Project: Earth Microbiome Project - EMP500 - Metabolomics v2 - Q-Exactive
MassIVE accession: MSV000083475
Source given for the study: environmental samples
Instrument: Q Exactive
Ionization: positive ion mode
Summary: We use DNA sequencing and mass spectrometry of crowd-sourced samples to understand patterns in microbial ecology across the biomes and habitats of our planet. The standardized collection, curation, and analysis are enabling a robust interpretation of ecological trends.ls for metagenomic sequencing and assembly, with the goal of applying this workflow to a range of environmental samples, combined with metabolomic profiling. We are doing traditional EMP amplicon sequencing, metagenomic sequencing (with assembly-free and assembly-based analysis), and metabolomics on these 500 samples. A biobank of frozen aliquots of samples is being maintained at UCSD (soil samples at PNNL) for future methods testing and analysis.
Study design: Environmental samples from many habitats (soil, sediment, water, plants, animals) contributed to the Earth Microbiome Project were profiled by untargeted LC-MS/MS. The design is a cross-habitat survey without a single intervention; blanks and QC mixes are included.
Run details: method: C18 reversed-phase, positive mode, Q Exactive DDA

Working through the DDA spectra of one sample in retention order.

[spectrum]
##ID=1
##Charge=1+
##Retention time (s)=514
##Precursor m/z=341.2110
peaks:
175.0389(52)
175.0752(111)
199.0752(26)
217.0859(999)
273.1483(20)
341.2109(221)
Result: Composition C22H29O3+; not identified further.

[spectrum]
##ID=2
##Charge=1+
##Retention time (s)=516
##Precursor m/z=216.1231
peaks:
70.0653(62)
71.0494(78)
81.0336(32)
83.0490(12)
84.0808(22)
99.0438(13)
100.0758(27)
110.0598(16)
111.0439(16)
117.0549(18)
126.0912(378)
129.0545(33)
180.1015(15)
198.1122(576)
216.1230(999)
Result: Main product ions: 198.1122 C10H16NO3+, 126.0912 C7H12NO+, 71.0494 C4H7O+. Composition C10H18NO4+; not identified further.

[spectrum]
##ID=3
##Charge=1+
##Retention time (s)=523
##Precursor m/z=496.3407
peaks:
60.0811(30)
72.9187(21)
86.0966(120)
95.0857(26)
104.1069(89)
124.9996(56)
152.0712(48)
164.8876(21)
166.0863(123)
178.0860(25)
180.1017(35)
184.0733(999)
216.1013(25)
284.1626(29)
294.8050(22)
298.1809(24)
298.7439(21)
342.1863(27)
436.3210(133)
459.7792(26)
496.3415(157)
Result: Main product ions: 184.0733 C5H15NO4P+, 166.0863 C9H12NO2+, 152.0712 C8H10NO2+, 124.9996 C2H6O4P+, 104.1069 C5H14NO+, 86.0966 C5H12N+. [M+H]+ of LPC 16:0, C24H50NO7P (rule-based lipid annotation).

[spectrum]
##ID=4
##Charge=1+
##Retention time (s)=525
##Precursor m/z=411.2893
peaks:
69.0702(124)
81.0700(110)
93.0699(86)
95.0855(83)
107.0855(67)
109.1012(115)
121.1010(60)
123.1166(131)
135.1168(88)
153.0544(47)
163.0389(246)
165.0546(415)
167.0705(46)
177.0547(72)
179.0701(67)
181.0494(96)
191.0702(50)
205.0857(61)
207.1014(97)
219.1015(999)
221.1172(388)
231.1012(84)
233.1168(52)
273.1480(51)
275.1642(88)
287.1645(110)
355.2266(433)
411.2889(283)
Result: Peaks explained: 355.2266 C23H31O3+, 219.1015 C13H15O3+, 165.0546 C9H9O3+. Composition C27H39O3+; not identified further.

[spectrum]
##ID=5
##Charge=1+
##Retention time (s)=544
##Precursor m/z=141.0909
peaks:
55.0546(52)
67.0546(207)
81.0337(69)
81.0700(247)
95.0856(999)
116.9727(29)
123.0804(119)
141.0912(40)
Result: Composition C8H13O2+; not identified further.

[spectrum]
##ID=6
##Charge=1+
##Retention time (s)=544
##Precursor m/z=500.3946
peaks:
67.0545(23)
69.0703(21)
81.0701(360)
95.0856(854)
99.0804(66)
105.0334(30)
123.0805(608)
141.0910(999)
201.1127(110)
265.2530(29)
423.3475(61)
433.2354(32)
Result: Tentative composition C28H54NO6+.

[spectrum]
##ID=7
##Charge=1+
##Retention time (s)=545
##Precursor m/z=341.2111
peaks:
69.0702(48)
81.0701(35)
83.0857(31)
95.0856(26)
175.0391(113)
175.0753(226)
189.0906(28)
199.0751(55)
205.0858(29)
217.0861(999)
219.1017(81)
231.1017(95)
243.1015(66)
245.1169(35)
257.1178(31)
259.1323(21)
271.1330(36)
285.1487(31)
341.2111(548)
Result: Composition C22H29O3+; not identified further.

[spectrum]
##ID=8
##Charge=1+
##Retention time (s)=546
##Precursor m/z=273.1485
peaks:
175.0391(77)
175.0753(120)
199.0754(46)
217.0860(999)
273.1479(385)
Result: Composition C17H21O3+; not identified further.

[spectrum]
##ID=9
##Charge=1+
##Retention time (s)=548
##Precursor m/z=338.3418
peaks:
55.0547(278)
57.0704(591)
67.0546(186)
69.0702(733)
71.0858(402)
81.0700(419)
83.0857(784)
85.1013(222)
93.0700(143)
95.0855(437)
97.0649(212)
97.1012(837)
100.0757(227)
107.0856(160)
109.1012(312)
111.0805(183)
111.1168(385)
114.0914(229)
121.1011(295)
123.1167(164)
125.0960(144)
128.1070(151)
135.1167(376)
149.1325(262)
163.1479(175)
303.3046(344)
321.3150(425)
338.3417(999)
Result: Assigned ions: 97.1012 C7H13+, 83.0857 C6H11+, 69.0702 C5H9+, 57.0704 C4H9+. FA 22:1 amide, C22H43NO, [M+H]+ (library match). The chain is known only by its carbons and double bonds.

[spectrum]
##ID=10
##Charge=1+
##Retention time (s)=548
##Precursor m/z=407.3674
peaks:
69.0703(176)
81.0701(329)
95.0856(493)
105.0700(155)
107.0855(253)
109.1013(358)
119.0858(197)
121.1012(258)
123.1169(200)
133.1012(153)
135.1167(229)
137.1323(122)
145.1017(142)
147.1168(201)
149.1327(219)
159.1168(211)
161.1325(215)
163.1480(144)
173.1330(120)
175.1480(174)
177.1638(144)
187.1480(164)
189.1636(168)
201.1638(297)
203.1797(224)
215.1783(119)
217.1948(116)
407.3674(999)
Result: Composition C30H47+; not identified further.

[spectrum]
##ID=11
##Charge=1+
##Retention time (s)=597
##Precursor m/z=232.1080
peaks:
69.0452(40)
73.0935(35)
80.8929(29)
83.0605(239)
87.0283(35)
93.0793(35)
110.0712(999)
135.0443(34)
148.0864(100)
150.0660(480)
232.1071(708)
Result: Composition C12H14N3O2+; not identified further.

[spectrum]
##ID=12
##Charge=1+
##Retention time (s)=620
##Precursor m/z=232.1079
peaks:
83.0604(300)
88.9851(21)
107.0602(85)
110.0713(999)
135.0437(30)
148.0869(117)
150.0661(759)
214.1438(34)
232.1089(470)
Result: Composition C12H14N3O2+; not identified further.

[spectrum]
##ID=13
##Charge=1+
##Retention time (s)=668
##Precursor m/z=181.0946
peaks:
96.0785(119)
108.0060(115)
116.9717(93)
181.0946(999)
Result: C7H14N2NaO2+; most likely C7H14N2O2 as [M+Na]+. No structure assigned.
Chance of each structure for C7H14N2O2 [M+Na]+: N-(diethylcarbamoyl)acetamide, CCN(CC)C(=O)NC(C)=O, p=0.28 | none of these, p=0.72

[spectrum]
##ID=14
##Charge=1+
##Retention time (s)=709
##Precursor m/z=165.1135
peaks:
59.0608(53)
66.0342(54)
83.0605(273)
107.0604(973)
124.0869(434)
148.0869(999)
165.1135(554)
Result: Composition C8H13N4+; not identified further.

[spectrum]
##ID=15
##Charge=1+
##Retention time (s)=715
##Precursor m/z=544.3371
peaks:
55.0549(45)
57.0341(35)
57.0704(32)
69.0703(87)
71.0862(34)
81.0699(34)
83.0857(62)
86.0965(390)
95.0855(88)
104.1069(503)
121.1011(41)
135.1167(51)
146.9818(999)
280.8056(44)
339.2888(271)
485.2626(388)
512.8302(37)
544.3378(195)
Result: Fragment formulas: 146.9818 C2H5NaO4P+, 104.1069 C5H14NO+. [M+Na]+ of C26H52NO7P. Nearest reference: LPC 18:1; the fit is partial.

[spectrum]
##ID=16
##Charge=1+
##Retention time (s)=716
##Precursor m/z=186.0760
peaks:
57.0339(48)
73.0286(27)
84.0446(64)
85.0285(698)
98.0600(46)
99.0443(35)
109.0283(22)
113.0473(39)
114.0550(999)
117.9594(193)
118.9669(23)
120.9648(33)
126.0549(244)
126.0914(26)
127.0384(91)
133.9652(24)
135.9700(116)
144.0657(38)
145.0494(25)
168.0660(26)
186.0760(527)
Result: Composition C8H12NO4+; not identified further.
